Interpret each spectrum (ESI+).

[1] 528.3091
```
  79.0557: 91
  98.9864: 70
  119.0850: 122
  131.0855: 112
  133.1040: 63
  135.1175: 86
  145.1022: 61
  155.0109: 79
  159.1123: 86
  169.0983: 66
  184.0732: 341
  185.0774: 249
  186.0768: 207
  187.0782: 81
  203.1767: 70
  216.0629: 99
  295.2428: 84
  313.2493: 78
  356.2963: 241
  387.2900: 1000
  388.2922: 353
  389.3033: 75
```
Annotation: Composition C27H47NO7P+; not identified further. Class: Glycerophospholipids. Estimated probability 0.97. Elutes at 427 s.
Peak formulas, by exact mass: m/z 119.0850 C9H11+; m/z 131.0855 C10H11+; m/z 135.1175 C10H15+; m/z 155.0109 C3H8O5P+; m/z 169.0983 C6H18O3P+; m/z 184.0732 C5H15NO4P+; m/z 186.0768 C8H12NO4+; m/z 216.0629 C5H15NO6P+; m/z 295.2428 C22H31+; m/z 387.2900 C25H39O3+ (C2H8NO4P lost)

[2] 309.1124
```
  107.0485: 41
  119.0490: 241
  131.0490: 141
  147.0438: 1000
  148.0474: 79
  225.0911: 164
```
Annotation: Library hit: Bisdemethoxycurcumin; C19H16O4; [M+H]+; O=C(C=Cc1ccc(O)cc1)CC(=O)C=Cc1ccc(O)cc1. Regioisomers cannot be ruled out by MS2. Compound class: Phenylpropanoids and polyketides > Diarylheptanoids. Elutes at 363 s.
Peak formulas, by exact mass: m/z 107.0485 C7H7O+; m/z 119.0490 C8H7O+ (*C=Cc1ccc(O)cc1); m/z 131.0490 C9H7O+ (C10H10O3 lost); m/z 147.0438 C9H7O2+ coumaroyl acylium; m/z 225.0911 C15H13O2+ (C4H4O2 lost)

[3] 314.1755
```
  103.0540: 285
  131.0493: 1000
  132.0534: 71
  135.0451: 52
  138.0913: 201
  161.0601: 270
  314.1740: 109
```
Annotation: Composition C19H24NO3+; not identified further. Class: Benzodioxoles. Estimated probability 1.00. Elutes at 394 s.
Peak formulas, by exact mass: m/z 103.0540 C8H7+; m/z 131.0493 C9H7O+ (C10H17NO2 lost); m/z 138.0913 C8H12NO+ (C11H12O2 lost); m/z 161.0601 C10H9O2+ (C9H15NO lost); m/z 314.1740 precursor

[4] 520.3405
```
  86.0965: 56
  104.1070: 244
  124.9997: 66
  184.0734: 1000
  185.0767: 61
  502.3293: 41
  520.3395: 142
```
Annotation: lysophosphatidylcholine; LPC 18:2; C26H50NO7P; [M+H]+. Elutes at 410 s.
Peak formulas, by exact mass: m/z 86.0965 C5H12N+; m/z 104.1070 C5H14NO+; m/z 124.9997 C2H6O4P+; m/z 184.0734 C5H15NO4P+; m/z 502.3293 C26H49NO6P+ (H2O lost); m/z 520.3395 precursor

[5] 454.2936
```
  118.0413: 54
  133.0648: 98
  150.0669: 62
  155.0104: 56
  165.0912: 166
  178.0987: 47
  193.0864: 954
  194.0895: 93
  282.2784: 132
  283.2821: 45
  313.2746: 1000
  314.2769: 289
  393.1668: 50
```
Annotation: lysophosphatidylethanolamine; LPE 16:0; C21H44NO7P; [M+H]+. Elutes at 419 s.
Peak formulas, by exact mass: m/z 133.0648 C9H9O+; m/z 155.0104 C3H8O5P+; m/z 165.0912 C10H13O2+; m/z 193.0864 C11H13O3+; m/z 282.2784 C18H36NO+ (C3H9O6P lost); m/z 313.2746 C19H37O3+ (C2H8NO4P lost)

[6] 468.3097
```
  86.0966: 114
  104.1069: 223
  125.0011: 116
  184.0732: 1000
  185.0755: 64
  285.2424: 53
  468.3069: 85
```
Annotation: Lipid: LPC 14:0 (C22H46NO7P, [M+H]+). The spectrum gives chain length, not branching or attachment site. Elutes at 388 s.
Peak formulas, by exact mass: m/z 86.0966 C5H12N+; m/z 104.1069 C5H14NO+; m/z 184.0732 C5H15NO4P+; m/z 285.2424 C17H33O3+ (C5H14NO4P lost); m/z 468.3069 precursor

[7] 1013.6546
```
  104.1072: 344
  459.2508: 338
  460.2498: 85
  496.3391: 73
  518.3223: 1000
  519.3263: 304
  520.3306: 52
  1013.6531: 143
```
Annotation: Composition C48H100N2NaO14P2+; not identified further. Class: Glycerophospholipids. Estimated probability 0.99. Elutes at 423 s.
Peak formulas, by exact mass: m/z 104.1072 C5H14NO+; m/z 1013.6531 precursor

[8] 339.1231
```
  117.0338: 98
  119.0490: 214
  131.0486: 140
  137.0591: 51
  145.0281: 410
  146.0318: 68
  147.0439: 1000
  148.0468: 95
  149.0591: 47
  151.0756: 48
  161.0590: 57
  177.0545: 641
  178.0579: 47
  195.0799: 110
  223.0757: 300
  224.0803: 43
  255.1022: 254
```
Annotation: [M+H]+, C20H18O5, c1(C=CC(=O)CC(=O)C=Cc2ccc(O)c(OC)c2)ccc(O)cc1, Demethoxycurcumin [level 2] Isomers are not excluded. (Phenylpropanoids and polyketides / Diarylheptanoids). Elutes at 368 s.
Peak formulas, by exact mass: m/z 117.0338 C8H5O+; m/z 119.0490 C8H7O+ (*C=Cc1ccc(O)cc1); m/z 131.0486 C9H7O+; m/z 137.0591 C8H9O2+; m/z 145.0281 C9H5O2+ (C11H14O3 lost); m/z 147.0439 C9H7O2+ coumaroyl acylium; m/z 149.0591 C9H9O2+ (C11H10O3 lost); m/z 151.0756 C9H11O2+ (C11H8O3 lost); m/z 161.0590 C10H9O2+ (*CC(=O)C=Cc1ccc(O)cc1); m/z 177.0545 C10H9O3+ feruloyl acylium; m/z 195.0799 C14H11O+ (C6H8O4 lost); m/z 223.0757 C15H11O2+ (C5H8O3 lost); m/z 255.1022 C16H15O3+ (C4H4O2 lost)

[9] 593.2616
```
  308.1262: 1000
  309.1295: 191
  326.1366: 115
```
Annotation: Composition C34H38N2NaO6+; not identified further. Estimated probability 0.96. Elutes at 367 s.
Peak formulas, by exact mass: m/z 308.1262 C17H19NNaO3+; m/z 326.1366 C17H21NNaO4+

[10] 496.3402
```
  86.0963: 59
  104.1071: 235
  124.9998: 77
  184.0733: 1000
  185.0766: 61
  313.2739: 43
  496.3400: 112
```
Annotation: Lipid: LPC 16:0 (C24H50NO7P, [M+H]+). Elutes at 423 s.
Peak formulas, by exact mass: m/z 86.0963 C5H12N+; m/z 104.1071 C5H14NO+; m/z 124.9998 C2H6O4P+; m/z 184.0733 C5H15NO4P+; m/z 313.2739 C19H37O3+ (C5H14NO4P lost); m/z 496.3400 precursor

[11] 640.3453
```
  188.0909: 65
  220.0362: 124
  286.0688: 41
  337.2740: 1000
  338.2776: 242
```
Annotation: Composition C29H55NO12P+; not identified further. Class: Glycerophospholipids. Estimated probability 1.00. Elutes at 393 s.
Peak formulas, by exact mass: m/z 188.0909 C8H14NO4+; m/z 220.0362 C7H11NO5P+; m/z 286.0688 C8H17NO8P+; m/z 337.2740 C21H37O3+

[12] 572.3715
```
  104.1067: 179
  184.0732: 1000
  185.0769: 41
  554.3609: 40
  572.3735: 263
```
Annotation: Lipid: LPC 22:4 (C30H54NO7P, [M+H]+). Double-bond position and branching are not determined. Elutes at 438 s.
Peak formulas, by exact mass: m/z 104.1067 C5H14NO+; m/z 184.0732 C5H15NO4P+; m/z 554.3609 C30H53NO6P+ (H2O lost); m/z 572.3735 precursor

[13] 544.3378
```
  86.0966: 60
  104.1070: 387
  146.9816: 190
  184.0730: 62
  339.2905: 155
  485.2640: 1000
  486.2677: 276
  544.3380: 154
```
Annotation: Tentative: LPC 18:1 (C26H52NO7P, [M+Na]+). Double-bond position and branching are not determined. (lysophosphatidylcholine). Elutes at 431 s.
Peak formulas, by exact mass: m/z 86.0966 C5H12N+; m/z 104.1070 C5H14NO+; m/z 146.9816 C2H5NaO4P+; m/z 339.2905 C21H39O3+; m/z 485.2640 C23H43NaO7P+ (C3H9N lost); m/z 544.3380 precursor

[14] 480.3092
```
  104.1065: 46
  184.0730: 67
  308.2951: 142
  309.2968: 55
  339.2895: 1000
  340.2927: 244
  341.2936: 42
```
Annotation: Composition C23H47NO7P+; not identified further. Class: Glycerophospholipids. Estimated probability 1.00. Elutes at 430 s.
Peak formulas, by exact mass: m/z 104.1065 C5H14NO+; m/z 184.0730 C5H15NO4P+; m/z 308.2951 C20H38NO+ (C3H9O6P lost); m/z 339.2895 C21H39O3+ (C2H8NO4P lost)

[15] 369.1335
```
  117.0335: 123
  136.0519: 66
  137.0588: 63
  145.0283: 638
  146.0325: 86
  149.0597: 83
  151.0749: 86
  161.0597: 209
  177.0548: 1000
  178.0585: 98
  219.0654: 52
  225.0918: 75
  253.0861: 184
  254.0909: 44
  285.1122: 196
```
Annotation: curcumin, C21H20O6, [M+H]+, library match (level 2). SMILES COc1cc(C=CC(=O)CC(=O)C=Cc2ccc(O)c(OC)c2)ccc1O Could also be COc1cc(C=CC(=O)C=C(O)C=Cc2ccc(O)c(OC)c2)ccc1O. Belongs to Diarylheptanoids. Elutes at 373 s.
Peak formulas, by exact mass: m/z 117.0335 C8H5O+; m/z 137.0588 C8H9O2+; m/z 145.0283 C9H5O2+; m/z 149.0597 C9H9O2+; m/z 151.0749 C9H11O2+; m/z 161.0597 C10H9O2+; m/z 177.0548 C10H9O3+ (C11H12O3 lost); m/z 219.0654 C12H11O4+ (C9H10O2 lost); m/z 225.0918 C15H13O2+ (C6H8O4 lost); m/z 253.0861 C16H13O3+ (C5H8O3 lost); m/z 285.1122 C17H17O4+ (C4H4O2 lost)

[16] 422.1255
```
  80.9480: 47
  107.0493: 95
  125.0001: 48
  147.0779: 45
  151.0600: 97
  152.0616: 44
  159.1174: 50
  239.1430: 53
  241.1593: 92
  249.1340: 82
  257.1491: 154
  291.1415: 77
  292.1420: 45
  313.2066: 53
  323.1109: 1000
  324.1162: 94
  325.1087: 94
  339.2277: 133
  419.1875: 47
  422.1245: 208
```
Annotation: Unassigned. Elutes at 438 s.

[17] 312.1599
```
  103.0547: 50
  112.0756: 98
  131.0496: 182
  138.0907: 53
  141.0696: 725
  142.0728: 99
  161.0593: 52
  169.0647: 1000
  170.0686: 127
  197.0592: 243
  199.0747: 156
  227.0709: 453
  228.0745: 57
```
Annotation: Composition C19H22NO3+; not identified further. Class: Benzodioxoles. Estimated probability 1.00. Elutes at 396 s.
Peak formulas, by exact mass: m/z 103.0547 C8H7+; m/z 112.0756 C6H10NO+; m/z 131.0496 C9H7O+ (C10H15NO2 lost); m/z 138.0907 C8H12NO+ (C11H10O2 lost); m/z 141.0696 C11H9+ (C8H13NO3 lost); m/z 161.0593 C10H9O2+ (C9H13NO lost); m/z 169.0647 C12H9O+ (C7H13NO2 lost); m/z 197.0592 C13H9O2+ (C6H13NO lost); m/z 199.0747 C13H11O2+ (C6H11NO lost); m/z 227.0709 C14H11O3+ (C5H11N lost)

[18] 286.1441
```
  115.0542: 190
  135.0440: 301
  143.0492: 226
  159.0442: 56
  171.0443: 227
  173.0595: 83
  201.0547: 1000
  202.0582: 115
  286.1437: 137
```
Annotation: C17H19NO3, seen as [M+H]+. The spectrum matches Piperine, O=C(C=CC=Cc1ccc2c(c1)OCO2)N1CCCCC1 (MSI level 2). Compound class: Alkaloids and derivatives. Elutes at 366 s.
Peak formulas, by exact mass: m/z 115.0542 C9H7+ (C8H13NO3 lost); m/z 135.0440 C8H7O2+ (C9H13NO lost); m/z 143.0492 C10H7O+ (C7H13NO2 lost); m/z 159.0442 C10H7O2+ (C7H13NO lost); m/z 171.0443 C11H7O2+ (C6H13NO lost); m/z 173.0595 C11H9O2+ (*C=CC=Cc1ccc2c(c1)OCO2); m/z 201.0547 C12H9O3+ (*C(=O)C=CC=Cc1ccc2c(c1)OCO2); m/z 286.1437 precursor

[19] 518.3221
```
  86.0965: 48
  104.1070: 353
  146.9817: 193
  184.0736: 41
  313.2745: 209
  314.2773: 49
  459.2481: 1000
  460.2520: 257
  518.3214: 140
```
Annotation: Level 3: C24H50NO7P | [M+Na]+ | LPC 16:0 or isomer. Branching and the place of the chain on the backbone are not determined. (lysophosphatidylcholine). Elutes at 422 s.
Peak formulas, by exact mass: m/z 86.0965 C5H12N+; m/z 104.1070 C5H14NO+; m/z 146.9817 C2H5NaO4P+; m/z 313.2745 C19H37O3+; m/z 459.2481 C21H41NaO7P+ (C3H9N lost); m/z 518.3214 precursor

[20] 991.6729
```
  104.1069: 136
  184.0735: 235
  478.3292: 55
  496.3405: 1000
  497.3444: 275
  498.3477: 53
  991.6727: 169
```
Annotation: Composition C48H101N2O14P2+; not identified further. Class: Glycerophospholipids. Estimated probability 0.98. Elutes at 422 s.
Peak formulas, by exact mass: m/z 104.1069 C5H14NO+; m/z 184.0735 C5H15NO4P+; m/z 478.3292 C24H49NO6P+; m/z 991.6727 precursor

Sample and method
Source given for the study: food metagenome
Mass spectrometer: maXis
Material: food and beverage
Extract: ethanol
Method: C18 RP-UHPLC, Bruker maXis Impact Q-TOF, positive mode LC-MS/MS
Title: Global Foodomics dataset 3500
